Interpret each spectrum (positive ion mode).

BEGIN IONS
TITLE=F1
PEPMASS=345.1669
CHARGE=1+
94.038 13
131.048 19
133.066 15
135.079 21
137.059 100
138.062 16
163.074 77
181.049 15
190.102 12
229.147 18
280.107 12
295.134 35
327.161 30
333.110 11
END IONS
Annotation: Composition C20H25O5+; not identified further. Retention 182 s.
Annotated peaks: 327.161 = C20H23O4+ (H2O lost); 295.134 = C19H19O3+ (CH6O2 lost); 181.049 = C9H9O4+; 163.074 = C10H11O2+; 137.059 = C8H9O2+; 135.079 = C9H11O+; 133.066 = C9H9O+; 131.048 = C9H7O+
Possible structures (probability): 3,4-Divanillyltetrahydrofuran, COc1cc(CC2COCC2Cc2ccc(O)c(OC)c2)ccc1O as [M+H]+ (0.09); Secoisolariciresinol, COc1cc(CC(CO)C(CO)Cc2ccc(O)c(OC)c2)ccc1O as [M+H-H2O]+ (0.07); something else (0.84)

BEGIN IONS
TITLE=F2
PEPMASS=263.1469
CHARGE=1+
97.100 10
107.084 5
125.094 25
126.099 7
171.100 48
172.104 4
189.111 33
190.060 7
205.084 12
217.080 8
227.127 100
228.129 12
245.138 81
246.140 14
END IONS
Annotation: Ion C12H23O6+, likely [M+H]+ of C12H22O6; structure open. Likely class: Hydroxy acids and derivatives. Retention 184 s.
Annotated peaks: 245.138 = C12H21O5+ (H2O lost); 227.127 = C12H19O4+ (2 H2O lost); 189.111 = C9H17O4+ (C3H6O2 lost); 171.100 = C9H15O3+ (C3H8O3 lost); 125.094 = C8H13O+; 107.084 = C8H11+; 97.100 = C7H13+

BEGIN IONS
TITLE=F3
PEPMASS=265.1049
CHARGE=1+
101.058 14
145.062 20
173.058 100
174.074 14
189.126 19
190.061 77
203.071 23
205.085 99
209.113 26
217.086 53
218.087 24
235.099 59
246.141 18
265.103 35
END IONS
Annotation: Composition C14H17O5+; not identified further. Retention 188 s.
Annotated peaks: 235.099 = C13H15O4+ (CH2O lost); 217.086 = C13H13O3+ (CH4O2 lost); 205.085 = C12H13O3+ (C2H4O2 lost); 203.071 = C12H11O3+ (C2H6O2 lost); 173.058 = C11H9O2+ (C3H8O3 lost); 101.058 = C5H9O2+

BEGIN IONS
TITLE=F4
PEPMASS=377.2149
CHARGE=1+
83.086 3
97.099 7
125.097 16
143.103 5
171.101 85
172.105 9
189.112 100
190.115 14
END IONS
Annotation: Composition C18H33O8+; not identified further. Likely class: Fatty Acyls. Retention 192 s.
Annotated peaks: 189.112 = C9H17O4+; 171.101 = C9H15O3+; 125.097 = C8H13O+; 97.099 = C7H13+

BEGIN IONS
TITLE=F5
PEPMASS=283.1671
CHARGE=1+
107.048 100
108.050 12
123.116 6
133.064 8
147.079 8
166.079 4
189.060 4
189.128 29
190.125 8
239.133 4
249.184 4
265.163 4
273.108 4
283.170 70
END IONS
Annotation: Composition C19H23O2+; not identified further. Retention 266 s.
Annotated peaks: 283.170 = C19H23O2+ (precursor); 189.128 = C13H17O+ (C6H6O lost); 147.079 = C10H11O+; 133.064 = C9H9O+; 123.116 = C9H15+; 107.048 = C7H7O+
Possible structures for C19H24O3 [M+H-H2O]+ (probability): Centrolobol, Oc1ccc(CCCCC(O)CCc2ccc(O)cc2)cc1 (0.10); something else (0.90)

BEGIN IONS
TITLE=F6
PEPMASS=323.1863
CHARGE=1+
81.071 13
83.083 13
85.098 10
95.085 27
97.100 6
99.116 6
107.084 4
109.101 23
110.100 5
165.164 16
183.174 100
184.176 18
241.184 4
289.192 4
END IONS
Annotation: Ion C15H31O5S+, likely [M+H]+ of C15H30O5S; structure open. Retention 301 s.
Annotated peaks: 183.174 = C12H23O+; 165.164 = C12H21+; 109.101 = C8H13+; 99.116 = C7H15+; 97.100 = C7H13+; 95.085 = C7H11+; 81.071 = C6H9+
Possible structures for C15H30O5S [M+H]+ (probability): 3-dodecanoyloxypropane-1-sulfonic acid, CCCCCCCCCCCC(=O)OCCCS(=O)(=O)O (0.23); something else (0.77)

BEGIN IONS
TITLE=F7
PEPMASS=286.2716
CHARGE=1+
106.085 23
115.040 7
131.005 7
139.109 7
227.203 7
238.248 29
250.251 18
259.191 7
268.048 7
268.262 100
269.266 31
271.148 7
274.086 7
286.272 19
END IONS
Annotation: Composition C17H36NO2+; not identified further. Retention 319 s.
Annotated peaks: 286.272 = C17H36NO2+ (precursor); 268.262 = C17H34NO+ (H2O lost); 250.251 = C17H32N+ (2 H2O lost); 227.203 = C14H27O2+ (C3H9N lost); 106.085 = C4H12NO2+

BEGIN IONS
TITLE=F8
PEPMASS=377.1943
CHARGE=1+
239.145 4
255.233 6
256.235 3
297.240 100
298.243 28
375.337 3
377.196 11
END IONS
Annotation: Ion C16H34NaO6S+, likely [M+Na]+ of C16H34O6S; structure open. Retention 343 s.
Annotated peaks: 377.196 = C16H34NaO6S+ (precursor); 297.240 = C16H34NaO3+ (SO3 lost)
Possible structures for C16H34O6S [M+Na]+ (probability): 2-(2-dodecoxyethoxy)ethyl hydrogen sulfate, CCCCCCCCCCCCOCCOCCOS(=O)(=O)O (0.46); something else (0.54)

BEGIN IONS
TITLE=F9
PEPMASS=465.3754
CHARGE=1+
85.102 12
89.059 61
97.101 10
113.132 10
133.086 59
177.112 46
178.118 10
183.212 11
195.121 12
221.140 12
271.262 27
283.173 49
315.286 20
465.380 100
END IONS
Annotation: Ion C25H53O7+, likely [M+H]+ of C25H52O7; structure open. Retention 425 s.
Annotated peaks: 465.380 = C25H53O7+ (precursor); 315.286 = C19H39O3+; 283.173 = C12H27O7+; 271.262 = C17H35O2+; 195.121 = C8H19O5+; 183.212 = C13H27+; 113.132 = C8H17+; 97.101 = C7H13+; 85.102 = C6H13+
Possible structures for C25H52O7 [M+H]+ (probability): CCCCCCCCCCCCCOCCOCCOCCOCCOCCOCCO (0.34); CC(C)CCCCCCCCCCOCCOCCOCCOCCOCCOCCO (0.13); something else (0.53)

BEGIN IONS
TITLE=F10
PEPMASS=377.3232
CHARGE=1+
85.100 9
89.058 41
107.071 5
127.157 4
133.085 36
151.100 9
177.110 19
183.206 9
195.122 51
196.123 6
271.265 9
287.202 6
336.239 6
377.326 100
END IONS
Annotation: Ion C21H45O5+, likely [M+H]+ of C21H44O5; structure open. Likely class: Organooxygen compounds. Retention 427 s.
Annotated peaks: 377.326 = C21H45O5+ (precursor); 271.265 = C17H35O2+; 195.122 = C8H19O5+; 107.071 = C4H11O3+; 85.100 = C6H13+
Possible structures for C21H44O5 [M+H]+ (probability): 2-[2-[2-(2-tridecoxyethoxy)ethoxy]ethoxy]ethanol, CCCCCCCCCCCCCOCCOCCOCCOCCO (0.43); 2-[2-[2-[2-(11-methyldodecoxy)ethoxy]ethoxy]ethoxy]ethanol, CC(C)CCCCCCCCCCOCCOCCOCCOCCO (0.05); something else (0.52)

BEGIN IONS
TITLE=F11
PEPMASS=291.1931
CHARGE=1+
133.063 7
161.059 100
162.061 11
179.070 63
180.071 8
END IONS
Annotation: Octinoxate, CCCCC(CC)COC(=O)C=Cc1ccc(OC)cc1; C18H26O3, [M+H]+. No standard was run. Likely class: Cinnamic acids and derivatives. Retention 444 s.
Annotated peaks: 179.070 = C10H11O3+ (*OC(=O)C=Cc1ccc(OC)cc1); 161.059 = C10H9O2+ (*C(=O)C=Cc1ccc(OC)cc1); 133.063 = C9H9O+ (*C=Cc1ccc(OC)cc1)
Possible structures for C18H26O3 [M+H]+ (probability): Octinoxate, CCCCC(CC)COC(=O)C=Cc1ccc(OC)cc1 (0.99); something else (0.01)

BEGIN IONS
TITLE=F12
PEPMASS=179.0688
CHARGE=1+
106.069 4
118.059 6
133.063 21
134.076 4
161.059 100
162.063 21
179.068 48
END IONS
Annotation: Composition C10H11O3+; not identified further. Likely class: Cinnamic acids and derivatives. Possibly formed in the source. Retention 445 s.
Annotated peaks: 179.068 = C10H11O3+ (precursor); 161.059 = C10H9O2+ (H2O lost); 133.063 = C9H9O+ (CH2O2 lost)

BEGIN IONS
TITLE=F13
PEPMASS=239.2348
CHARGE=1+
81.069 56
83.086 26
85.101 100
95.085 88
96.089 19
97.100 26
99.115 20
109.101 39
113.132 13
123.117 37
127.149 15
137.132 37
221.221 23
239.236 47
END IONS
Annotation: Composition C16H31O+; not identified further. Likely class: Fatty Acyls. Retention 470 s.
Annotated peaks: 239.236 = C16H31O+ (precursor); 137.132 = C10H17+; 127.149 = C9H19+; 123.117 = C9H15+; 113.132 = C8H17+; 109.101 = C8H13+; 99.115 = C7H15+; 97.100 = C7H13+; 95.085 = C7H11+; 85.101 = C6H13+; 83.086 = C6H11+; 81.069 = C6H9+

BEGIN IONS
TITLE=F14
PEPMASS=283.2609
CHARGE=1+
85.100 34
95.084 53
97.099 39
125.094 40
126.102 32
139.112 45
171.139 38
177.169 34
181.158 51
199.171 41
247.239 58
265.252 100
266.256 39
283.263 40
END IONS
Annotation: Composition C18H35O2+; not identified further. Retention 480 s.
Annotated peaks: 283.263 = C18H35O2+ (precursor); 265.252 = C18H33O+ (H2O lost); 247.239 = C18H31+ (2 H2O lost); 199.171 = C12H23O2+ (C6H12 lost); 181.158 = C12H21O+; 171.139 = C10H19O2+; 139.112 = C9H15O+; 95.084 = C7H11+; 85.100 = C6H13+

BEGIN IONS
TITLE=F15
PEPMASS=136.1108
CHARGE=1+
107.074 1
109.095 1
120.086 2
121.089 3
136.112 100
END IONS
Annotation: Composition C9H14N+; not identified further. Retention 482 s.

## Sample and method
Sample origin: Homo sapiens
MS platform: maXis
This injection: time: 4 months after first collection (Time2); extract: ethanol-water (1:1); material: hand skin swab; method: maXis Impact, ESI positive
Project: Trace detection 10 volunteers 4 months later Time2
Accession: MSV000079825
